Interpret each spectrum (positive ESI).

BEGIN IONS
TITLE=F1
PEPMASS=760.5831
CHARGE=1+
107.9700 79
119.0848 75 C9H11+
184.0740 999
185.0765 96
311.1092 57
332.7410 69
364.2632 73
381.2947 102
401.2381 55
401.2685 96
403.2617 78
475.3023 47
670.4538 70
741.5679 55
742.5676 102 C42H81NO7P+ (loss of H2O)
758.5465 78
760.5801 190 C42H83NO8P+ (precursor)
END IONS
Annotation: Fragments are those of a phosphatidylcholine. Mass fits PC 34:1, C42H82NO8P, as [M+H]+. Elutes at 10.2 min.

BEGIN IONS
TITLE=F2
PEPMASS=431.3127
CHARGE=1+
97.0983 105
97.9932 69
106.0496 437 C3H8NO3+
116.0359 108 C4H6NO3+
145.0588 406
148.1172 70
163.0751 326 C10H11O2+
165.0708 104 C13H9+
203.9848 79
207.8429 73
224.1961 84
234.2278 90
243.9412 69
250.9672 68
251.9574 101
260.9571 71
271.9350 80
280.2624 276 C18H34NO+
281.2634 107
290.8954 78
294.8800 77
298.2768 143 C18H36NO2+
305.8494 77
326.2704 999 C19H36NO3+
327.2693 303
336.8854 120
379.2367 89
386.0701 82
395.2924 96 C22H39N2O4+ (loss of 2 H2O)
395.8305 77
396.2827 94
399.3784 93
413.3003 621 C22H41N2O5+ (loss of H2O)
414.3107 124
419.8228 69
420.1693 71
END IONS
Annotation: Likely formula C22H42N2O6 ([M+H]+, ion C22H43N2O6+). Likely class: Carboxylic acids and derivatives. Elutes at 6.9 min.
Possible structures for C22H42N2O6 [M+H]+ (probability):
0.46 N-3-hydroxy-13-methyl-hexadecanoyl glycyl-serine, CC(C)CCCCCCCCCCCC(O)CC(=O)NCC(=O)NC(CO)C(=O)O
0.04 CCCCCCCCCCCCCCC(O)CC(=O)NCC(=O)NC(CO)C(=O)O (in silico)
0.50 other

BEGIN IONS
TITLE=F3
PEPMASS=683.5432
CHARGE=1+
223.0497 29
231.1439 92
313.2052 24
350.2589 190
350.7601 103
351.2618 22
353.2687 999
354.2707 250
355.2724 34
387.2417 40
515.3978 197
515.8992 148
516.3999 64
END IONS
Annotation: Ion formula C38H76NaO8+; adduct and structure open. Elutes at 9.2 min.

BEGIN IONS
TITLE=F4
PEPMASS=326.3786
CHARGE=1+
184.2040 50
186.2211 496 C12H28N+
187.2224 64
204.0278 24
207.9007 29
227.8856 37
240.2225 27
252.8808 17
263.9050 19
266.2872 21
286.3102 18
289.0260 24
296.2317 26
300.9261 22
301.2287 24
303.2803 22
315.3696 24
324.2676 31
326.3799 999 C22H48N+ (precursor)
END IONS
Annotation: [M]+ of C22H48N: Didecyl-dimethylammonium, CCCCCCCCCC[N+](C)(C)CCCCCCCCCC, or an isomer much like it. Likely class: Organonitrogen compounds. Elutes at 8.4 min.
Possible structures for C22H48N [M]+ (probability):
0.39 Didecyl-dimethylammonium, CCCCCCCCCC[N+](C)(C)CCCCCCCCCC
0.61 other

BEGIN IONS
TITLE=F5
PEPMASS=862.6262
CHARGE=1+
123.1179 30
163.1067 28
226.9533 22
247.2397 27
252.2689 152 C17H34N+
253.2756 47
254.2798 23
256.2620 29 C16H34NO+
264.2679 999 C18H34N+
264.3069 45
265.2705 264
266.2794 45
282.2788 236 C18H36NO+
283.2846 56
415.1752 41
490.4958 30 C33H64NO+
502.4938 70
504.5096 25
520.2991 24
520.5088 550 C34H66NO2+
521.5079 290
522.5226 41 C34H68NO2+
538.5181 325 C34H68NO3+
538.5806 42
539.5220 87
540.5291 50
682.5582 44 C40H76NO7+
683.5441 22
700.5867 38
750.4315 28
844.5119 24
844.6144 332 C46H86NO12+ (loss of H2O)
845.6168 223
846.6161 70
860.5456 25
862.6181 176 C46H88NO13+ (precursor)
END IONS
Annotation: [M+H]+ of C46H87NO13. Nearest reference: Hex2Cer 18:1;O2/16:0; the fit is partial. Compound class: dihexosylceramide. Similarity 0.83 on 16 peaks. Elutes at 11.5 min.

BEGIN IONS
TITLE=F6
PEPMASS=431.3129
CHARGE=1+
106.0489 120 C3H8NO3+
116.0808 41
125.0385 44
138.1544 42
143.0416 46
145.0603 179 C5H9N2O3+
146.0603 61 C9H8NO+
163.0735 198
163.1474 63 C12H19+
184.1740 40
233.2286 83 C17H29+
251.2394 46 C17H31O+
280.2639 132 C18H34NO+
281.2680 55
290.1456 41
298.2733 154 C18H36NO2+
299.2756 56
308.2610 73 C19H34NO2+
326.2695 999 C19H36NO3+
327.2729 281
328.2714 47
352.8608 46
360.8832 46
361.3690 40
395.2855 127
400.8185 41
403.0791 40
404.0739 39
404.1008 41
407.7359 40
407.8403 41
413.3008 507 C22H41N2O5+ (loss of H2O)
413.3825 48
414.3033 212
415.3091 55
431.3075 119 C22H43N2O6+ (precursor)
END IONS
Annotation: Likely formula C22H42N2O6 ([M+H]+, ion C22H43N2O6+). Likely class: Carboxylic acids and derivatives. Elutes at 6.9 min.
Possible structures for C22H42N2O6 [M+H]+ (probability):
0.46 N-3-hydroxy-13-methyl-hexadecanoyl glycyl-serine, CC(C)CCCCCCCCCCCC(O)CC(=O)NCC(=O)NC(CO)C(=O)O
0.04 CCCCCCCCCCCCCCC(O)CC(=O)NCC(=O)NC(CO)C(=O)O (in silico)
0.50 other

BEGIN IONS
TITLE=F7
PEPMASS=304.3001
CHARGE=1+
91.0536 242 C7H7+
212.2360 264 C14H30N+ (loss of C7H8)
213.2409 51
304.2995 999 C21H38N+ (precursor)
END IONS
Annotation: [M]+ of C21H38N: Benzododecinium, CCCCCCCCCCCC[N+](C)(C)Cc1ccccc1, or an isomer much like it. Likely class: Benzene and substituted derivatives. Elutes at 12.3 min.
Possible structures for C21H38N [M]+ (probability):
0.97 Benzododecinium, CCCCCCCCCCCC[N+](C)(C)Cc1ccccc1
0.03 other

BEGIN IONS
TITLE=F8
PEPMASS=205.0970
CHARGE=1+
117.0577 145
118.0653 112 C8H8N+ (loss of C3H5NO2)
120.0807 52 C8H10N+ (loss of C3H3NO2)
130.0672 70 C9H8N+ (loss of C2H5NO2)
132.0814 127 C9H10N+ (loss of C2H3NO2)
132.1030 117
138.9594 51
142.0699 48
143.0706 100
144.0785 137
146.0614 606 C9H8NO+ (loss of C2H5NO)
146.9663 49
152.9467 107
156.9695 72
158.1177 171
160.0947 71
162.9736 171
163.9607 72
164.9720 87
166.9549 167
170.0591 162 C11H8NO+ (loss of H2O + NH3)
171.0858 66
172.9648 68
174.0183 70
174.9775 55
178.0589 68
180.9839 57
184.9688 210
185.0575 122
188.0721 999 C11H10NO2+ (loss of NH3)
188.9744 52
189.0748 177
194.9498 75
202.9748 76
205.0942 190
END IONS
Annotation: Likely formula C11H12N2O2 ([M+H]+, ion C11H13N2O2+). Likely class: Carboxylic acids and derivatives. Elutes at 0.8 min.
Possible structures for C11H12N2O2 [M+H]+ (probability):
0.26 Tryptophan, NC(Cc1c[nH]c2ccccc12)C(=O)O
0.05 2-(1H-indol-3-ylmethylamino)acetic acid, O=C(O)CNCc1c[nH]c2ccccc12
0.69 other

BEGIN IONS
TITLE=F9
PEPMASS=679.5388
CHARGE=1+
134.9983 39
268.2683 49
270.2823 70 C17H36NO+
271.2778 41 C16H35N2O+
294.2766 109 C19H36NO+
308.2853 34
312.2912 156 C19H38NO2+
313.2908 68 C23H37+
314.3040 67 C19H40NO2+
340.3162 37
425.2029 48
519.5154 48 C35H67O2+
520.5085 110 C34H66NO2+
521.5096 87
537.4813 34
538.5197 999 C34H68NO3+
539.5229 552
539.7448 35
540.5212 56
576.8264 50
607.4114 33
636.5042 49 C34H71NO7P+ (loss of C2H5N)
642.4019 48
676.4606 39
677.4948 59
679.5379 296 C36H76N2O7P+ (precursor)
END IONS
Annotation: Likely formula C36H75N2O7P ([M+H]+, ion C36H76N2O7P+). Likely class: Organic phosphoric acids and derivatives. Elutes at 10.6 min.

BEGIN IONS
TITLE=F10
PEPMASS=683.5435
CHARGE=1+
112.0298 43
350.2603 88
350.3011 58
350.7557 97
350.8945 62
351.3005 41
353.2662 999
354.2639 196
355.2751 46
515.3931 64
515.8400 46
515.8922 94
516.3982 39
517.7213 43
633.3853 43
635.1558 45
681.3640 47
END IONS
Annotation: Ion formula C38H76NaO8+; adduct and structure open. Elutes at 9.1 min.

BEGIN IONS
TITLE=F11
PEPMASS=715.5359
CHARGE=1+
92.0008 39
120.9657 85
145.9955 62
164.0077 94 C2H8NNaO4P+
164.9280 73
184.0771 53 C12H10NO+
226.0497 37
230.0388 29
232.9134 29
242.9259 26
262.8951 45
308.9133 29
312.8867 33
346.2680 31
348.2885 387
349.2877 83
362.2990 56
490.8121 45
509.2088 65
514.2346 37
552.5253 43
553.5352 62
574.5173 510 C35H69NNaO3+
575.5200 145
576.5264 94
592.5222 204
593.5253 122
649.4780 43
654.4918 41 C35H70NNaO6P+ (loss of C2H7NO)
667.7589 37
672.4974 124 C35H72NNaO7P+ (loss of C2H5N)
673.4945 113 C34H71N2NaO7P+ (loss of C3H6)
674.4846 56
701.8010 37
713.5197 118
715.5332 999 C37H77N2NaO7P+ (precursor)
END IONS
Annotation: Ion formula C37H77N2NaO7P+; adduct and structure open. Likely class: Organic phosphoric acids and derivatives. Another ion of the same compound would help confirm this. Elutes at 11.3 min.

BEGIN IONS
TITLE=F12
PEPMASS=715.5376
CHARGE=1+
120.9683 70 C2H2O4P+
146.0022 39 C4H5NO3P+
158.9599 33
164.0087 98 C2H8NNaO4P+
184.0726 24
226.9519 32
249.2185 24
348.2878 268
349.2876 84
350.3053 27
362.2919 23
405.2564 23
407.3067 31
428.2630 43
534.8522 24
551.5119 41
552.5390 87 C35H70NO3+
553.5297 26 C34H69N2O3+
572.4934 52
573.4940 32
574.5173 335 C35H69NNaO3+
575.5173 128
576.5215 62
592.5204 90
593.2668 31
593.5287 41
626.8289 34
672.4912 160 C35H72NNaO7P+ (loss of C2H5N)
673.4956 75
674.4949 34
698.5660 27
711.3262 35
711.5510 41
712.4960 23
713.5196 85
715.5372 999 C37H77N2NaO7P+ (precursor)
END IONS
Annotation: Ion formula C37H77N2NaO7P+; adduct and structure open. Likely class: Organic phosphoric acids and derivatives. Another ion of the same compound would help confirm this. Elutes at 11.8 min.

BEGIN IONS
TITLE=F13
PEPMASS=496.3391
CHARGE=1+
108.0878 81
154.9964 92
176.9989 78
184.0734 999 C5H15NO4P+
185.0778 178
185.1090 93
313.2766 85
320.9487 95
379.8241 80
382.8758 56
409.8468 96
411.1684 99
428.9261 84
433.8233 62
458.8287 62
493.3405 56
496.3402 357 C24H51NO7P+ (precursor)
END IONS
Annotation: Ion formula C24H51NO7P+; adduct and structure open. Likely class: Glycerophospholipids. Elutes at 6.4 min.

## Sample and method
Mass spectrometer: maXis
Preparation in this study: Tooth scrapings extracted with 2:1:1 methanol-acetonitrile-water, sonicated, dried, redissolved in 80% methanol; UPLC Kinetex C18, maXis Q-TOF, positive ESI, m/z 50-2000, data-dependent MS/MS.
Run details: time: month 3 (visit 3); clinical group: chronic periodontitis; method: C18 reversed-phase UPLC, maXis Q-TOF, positive ESI
Title: Periodontitis
